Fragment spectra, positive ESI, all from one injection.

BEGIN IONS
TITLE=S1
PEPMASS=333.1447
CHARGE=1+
60.0453 3 C2H6NO+
68.0504 3 C4H6N+
70.0660 4 C4H8N+
72.0815 5 C4H10N+
80.0502 4 C5H6N+
83.0499 5 C5H7O+
84.0450 4 C4H6NO+
85.0292 3 C4H5O2+
86.0972 9 C5H12N+
98.0606 12 C5H8NO+
99.0447 3 C5H7O2+
102.0555 3 C4H8NO2+
110.0603 4 C6H8NO+
111.0445 4 C6H7O2+
116.0711 4 C5H10NO2+
126.0553 3 C6H8NO2+
128.0710 3 C6H10NO2+
130.0864 3 C6H12NO2+
136.0757 3 C8H10NO+
143.0710 5 C7H11O3+
164.0709 3 C9H10NO2+
213.1023 3 C13H13N2O+
215.0824 3 C12H11N2O2+
227.1181 3 C14H15N2O+
243.1122 3
255.1132 7 C15H15N2O2+ (loss of C2H6O3)
257.1282 3
273.1234 7 C15H17N2O3+ (loss of C2H4O2)
287.1389 7 C16H19N2O3+ (loss of CH2O2)
289.1185 3 C15H17N2O4+ (loss of C2H4O)
301.1187 17 C16H17N2O4+ (loss of CH4O)
305.1511 3 C16H21N2O4+ (loss of CO)
315.1338 32 C17H19N2O4+ (loss of H2O)
315.1702 5
316.1326 5
333.1451 100 precursor
END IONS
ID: The ion is C17H21N2O5+. Eluted at 182 s.

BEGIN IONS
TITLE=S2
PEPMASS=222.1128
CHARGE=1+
86.0972 3
120.0812 12 C8H10N+
147.0680 10 C9H9NO+•
148.0758 4 C9H10NO+ (loss of C3H6O2)
148.1125 3
161.0838 8
163.0866 3
166.0865 7 C9H12NO2+ (loss of C3H4O)
175.1235 3
176.1071 59 C11H14NO+ (loss of CH2O2)
177.1024 3
178.1214 3
194.1177 3
203.1182 7
204.1021 85 C12H14NO2+ (loss of H2O)
204.1354 6
205.1032 6
205.1341 5
222.1125 100 precursor
END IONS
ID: The ion is C12H16NO3+. Eluted at 180 s.

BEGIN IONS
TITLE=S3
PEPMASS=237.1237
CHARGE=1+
86.0972 4 C5H12N+
91.0549 3 C7H7+
115.0757 3 C6H11O2+
120.0813 7 C8H10N+
126.0553 3 C6H8NO2+
137.0602 3 C8H9O2+
146.0965 7 C10H12N+ (loss of C2H5NO3)
150.0912 3 C9H12NO+ (loss of C3H5NO2)
162.0911 3 C10H12NO+ (loss of C2H5NO2)
164.0707 5 C9H10NO2+ (loss of C3H7NO)
164.1068 3 C10H14NO+ (loss of C2H3NO2)
166.0866 7 C9H12NO2+ (loss of C3H5NO)
172.1120 3
174.0911 4 C11H12NO+ (loss of CH5NO2)
176.1073 5 C11H14NO+ (loss of CH3NO2)
177.0888 4
177.1046 3
178.0722 10
178.0866 4 C10H12NO2+ (loss of C2H5NO)
191.0682 3
191.1188 5 C11H15N2O+ (loss of CH2O2)
192.0650 3
192.1019 19 C11H14NO2+ (loss of CH3NO)
193.0967 5
194.1169 4
200.1074 7
202.0861 7 C12H12NO2+ (loss of H2O + NH3)
209.1291 3 C11H17N2O2+ (loss of CO)
218.1181 12
218.1523 4
219.0798 6
219.1130 20 C12H15N2O2+ (loss of H2O)
219.1479 6
220.0966 21 C12H14NO3+ (loss of NH3)
220.1314 6
237.1238 100 precursor
END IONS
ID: The ion is C12H17N2O3+. Eluted at 178 s.

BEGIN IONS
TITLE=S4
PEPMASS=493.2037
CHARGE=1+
84.0451 7 C4H6NO+
96.0449 5 C5H6NO+
98.0605 5 C5H8NO+
126.0552 30 C6H8NO2+
138.0550 100 C7H8NO2+
139.0585 4
144.0656 23 C6H10NO3+
168.0656 29 C8H10NO3+
186.0761 29 C8H12NO4+
204.0867 43 C8H14NO5+
END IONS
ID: The ion is C20H33N2O12+. Likely class: Organooxygen compounds. Eluted at 180 s.

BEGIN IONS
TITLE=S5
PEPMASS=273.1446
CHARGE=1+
56.0504 4 C3H6N+
70.0660 52 C4H8N+
84.0451 23 C4H6NO+
84.0815 4
86.0971 5 C5H12N+
88.0764 12 C4H10NO+
98.0606 3
110.0604 3
116.0709 5 C5H10NO2+
126.0550 4 C6H8NO2+
130.0865 100 C6H12NO2+
131.0901 4
144.0655 10 C6H10NO3+
176.0918 3
213.1236 4
231.1338 9 C10H19N2O4+ (loss of C2H2O)
256.1178 19 C12H18NO5+ (loss of NH3)
END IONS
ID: C12H21N2O5+; most likely C12H20N2O5 as [M+H]+. No structure assigned. Likely class: Carboxylic acids and derivatives. Eluted at 172 s.
Chance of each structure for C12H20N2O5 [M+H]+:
COC(=O)C(N)CCC(=O)N1CCCC1C(=O)OC (in silico) (17%)
other (83%)

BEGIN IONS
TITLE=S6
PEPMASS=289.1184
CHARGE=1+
58.0661 4 C3H8N+
60.0454 3 C2H6NO+
70.0661 4 C4H8N+
72.0815 3 C4H10N+
81.0342 2 C5H5O+
83.0499 2 C5H7O+
84.0452 10 C4H6NO+
84.0815 4 C5H10N+
85.0291 2 C4H5O2+
86.0971 3 C5H12N+
88.0763 6 C4H10NO+
96.0449 4 C5H6NO+
97.0290 2 C5H5O2+
98.0607 6 C5H8NO+
99.0448 3 C5H7O2+
110.0605 2 C6H8NO+
111.0444 3 C6H7O2+
112.0760 2 C6H10NO+
114.0555 2 C5H8NO2+
126.0552 15 C6H8NO2+
130.0862 3 C6H12NO2+
138.0550 46 C7H8NO2+
140.1072 3
144.0658 13 C6H10NO3+
152.0706 2 C8H10NO2+
155.1181 3
168.0655 8 C8H10NO3+
173.1285 3
186.0760 5 C8H12NO4+
245.1289 2 C14H17N2O2+ (loss of CO2)
245.1647 2
271.0740 2
271.1078 22 C15H15N2O3+ (loss of H2O)
271.1403 2
272.1109 2
289.1188 100 precursor
END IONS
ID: Tentative composition C15H17N2O4+. Eluted at 173 s.

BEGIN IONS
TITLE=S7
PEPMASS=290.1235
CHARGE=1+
60.0454 5 C2H6NO+
69.0343 4 C4H5O+
70.0659 3
74.0610 4
75.0271 3
84.0452 13 C4H6NO+
86.0971 9 C5H12N+
96.0449 8 C5H6NO+
97.0291 4
98.0606 11 C5H8NO+
99.0447 3
109.0287 4 C6H5O2+
110.0605 3
114.0917 5 C6H12NO+
126.0552 33 C6H8NO2+
127.0391 4
138.0550 100 C7H8NO2+
139.0584 6
142.0865 5 C7H12NO2+
144.0656 26 C6H10NO3+
168.0656 15 C8H10NO3+
173.1285 12
186.0761 9 C8H12NO4+
201.1233 6
205.0980 4
245.1306 4
271.1075 9
272.1100 4
273.0919 7
273.1232 8
273.1594 5
END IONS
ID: The ion is C12H20NO7+. Likely class: Organooxygen compounds. Eluted at 170 s.
Chance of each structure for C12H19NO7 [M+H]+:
C=C(C)C(=O)OC1OC(CO)C(O)C(O)C1NC(C)=O (13%)
CC(=O)N(C(=O)C1CC1)C1C(O)OC(CO)C(O)C1O (in silico) (4%)
C=C(C)C(=O)OCC1OC(O)C(NC(C)=O)C(O)C1O (3%)
other (80%)

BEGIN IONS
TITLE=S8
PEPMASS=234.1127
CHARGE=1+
59.0502 3 C3H7O+
72.0814 2 C4H10N+
74.0609 4 C3H8NO+
83.0497 2 C5H7O+
84.0451 3 C4H6NO+
85.0652 3 C5H9O+
86.0607 6 C4H8NO+
97.0652 3 C6H9O+
98.0605 3 C5H8NO+
99.0447 3 C5H7O2+
100.0763 3 C5H10NO+
104.0534 3
110.0605 3 C6H8NO+
111.0442 3 C6H7O2+
113.0600 4 C6H9O2+
120.0810 2 C8H10N+
126.0547 2 C6H8NO2+
132.1017 6
136.0754 2 C8H10NO+ (loss of C5H6O2)
136.1119 2 C9H14N+ (loss of C4H2O3)
142.0866 3 C7H12NO2+ (loss of C6H4O)
175.0874 5
181.0976 3
187.1237 3
188.1071 13 C12H14NO+ (loss of CH2O2)
189.1021 3
190.0856 2
190.1228 4 C12H16NO+ (loss of CO2)
202.1093 2
206.1177 4 C12H16NO2+ (loss of CO)
216.1022 8 C13H14NO2+ (loss of H2O)
216.1382 4
216.1951 5
217.0977 12
217.1328 5
234.1120 100 precursor
END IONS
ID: The ion is C13H16NO3+. Eluted at 170 s.

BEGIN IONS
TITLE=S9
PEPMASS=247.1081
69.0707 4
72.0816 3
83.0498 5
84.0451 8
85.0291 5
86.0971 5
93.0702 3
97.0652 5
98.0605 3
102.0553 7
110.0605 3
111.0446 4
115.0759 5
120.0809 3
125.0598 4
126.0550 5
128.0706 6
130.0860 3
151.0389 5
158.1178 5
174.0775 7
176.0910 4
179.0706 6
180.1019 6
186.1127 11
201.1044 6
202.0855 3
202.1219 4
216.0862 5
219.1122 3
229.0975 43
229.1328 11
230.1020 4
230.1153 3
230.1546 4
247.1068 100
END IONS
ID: Unknown. Eluted at 182 s.

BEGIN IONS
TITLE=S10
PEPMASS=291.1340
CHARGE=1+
60.0453 3 C2H6NO+
70.0661 5 C4H8N+
83.0499 3 C5H7O+
84.0450 9 C4H6NO+
84.0815 3 C5H10N+
86.0969 4 C5H12N+
96.0450 4 C5H6NO+
96.0813 10 C6H10N+
98.0606 8 C5H8NO+
99.0447 4 C5H7O2+
110.0604 4 C6H8NO+
111.0445 4 C6H7O2+
114.0917 3 C6H12NO+
126.0551 14 C6H8NO2+
138.0550 45 C7H8NO2+
139.0586 7
140.1072 3 C8H14NO+
144.0656 12 C6H10NO3+
168.0653 6 C8H10NO3+
173.1287 4
186.0764 5 C8H12NO4+
205.0975 5 C11H13N2O2+ (loss of C4H6O2)
245.1289 6 C14H17N2O2+ (loss of CH2O2)
246.1139 3 C14H16NO3+ (loss of CH3NO)
246.1479 4
247.1086 4 C13H15N2O3+ (loss of C2H4O)
247.1424 5
255.0765 4
256.1333 4
263.1390 4 C14H19N2O3+ (loss of CO)
273.0877 11
273.1234 14 C15H17N2O3+ (loss of H2O)
273.1594 18
274.1177 3
274.1442 28
291.1350 100 precursor
END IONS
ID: The ion is C15H19N2O4+. Eluted at 173 s.

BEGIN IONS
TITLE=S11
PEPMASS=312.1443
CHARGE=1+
57.0344 14 C3H5O+
70.0660 11 C4H8N+
74.0244 20 C2H4NO2+
84.0816 9 C5H10N+
86.0972 8 C5H12N+
89.0603 19 C4H9O2+
95.0863 8 C7H11+
98.0603 10 C5H8NO+
101.0603 20 C5H9O2+
110.0606 8 C6H8NO+
119.0860 8 C9H11+
124.0761 11 C7H10NO+
128.0709 8 C6H10NO2+
136.0758 10 C8H10NO+
138.0552 9 C7H8NO2+
140.0706 7 C7H10NO2+
164.0706 8 C9H10NO2+
175.1122 9 C12H15O+
203.1059 15
206.1172 8 C12H16NO2+
220.0970 9 C12H14NO3+ (loss of C3H8O3)
248.0916 11 C13H14NO4+ (loss of C2H8O2)
249.1263 11
266.1003 10
266.1412 13
266.1755 10
267.0982 8
267.1349 11
293.1137 13
293.1494 9
294.0943 17
294.1357 18
294.1711 10
295.1289 19
295.1678 9
312.1454 100 precursor
END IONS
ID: C15H22NO6+; most likely C15H21NO6 as [M+H]+. No structure assigned. Eluted at 184 s.
Chance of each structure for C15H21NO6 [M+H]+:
Domoic acid, CC(=CC=CC(C)C(=O)O)C1CNC(C(=O)O)C1CC(=O)O (12%)
other (88%)

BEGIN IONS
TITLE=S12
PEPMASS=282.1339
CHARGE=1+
70.0660 3 C4H8N+
74.0245 12 C2H4NO2+
83.0499 3 C5H7O+
87.0447 3 C4H7O2+
93.0706 3 C7H9+
107.0861 5 C8H11+
111.0444 3 C6H7O2+
124.0760 3 C7H10NO+
131.0859 4 C10H11+
136.0617 4 C4H10NO4+
149.0964 10 C10H13O+
151.0753 11 C9H11O2+
160.0760 4 C10H10NO+
176.1068 4 C11H14NO+
178.0863 13 C10H12NO2+
191.1066 5 C12H15O2+ (loss of C2H5NO3)
192.1014 2
193.1343 5
194.1178 12 C11H16NO2+ (loss of C3H4O3)
215.0549 3
218.1179 3 C13H16NO2+ (loss of CH2O2 + H2O)
222.1132 4 C12H16NO3+ (loss of C2H4O2)
224.0918 14 C11H14NO4+ (loss of C3H6O)
236.0916 3 C12H14NO4+ (loss of C2H6O)
236.1283 23 C13H18NO3+ (loss of CH2O2)
237.1258 6
240.1226 5
245.1289 15
246.1322 3
263.1041 4
263.1393 17
264.0870 4
264.1234 6 C14H18NO4+ (loss of H2O)
265.1190 9
265.1549 3
282.1346 100 precursor
END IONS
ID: C14H20NO5+; most likely C14H19NO5 as [M+H]+. No structure assigned. Eluted at 174 s.

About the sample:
Source given for the study: environmental samples
Material: algae extract 15% in marine DOM
Extract: PPL solid-phase extraction
Method: laboratory 12
Title: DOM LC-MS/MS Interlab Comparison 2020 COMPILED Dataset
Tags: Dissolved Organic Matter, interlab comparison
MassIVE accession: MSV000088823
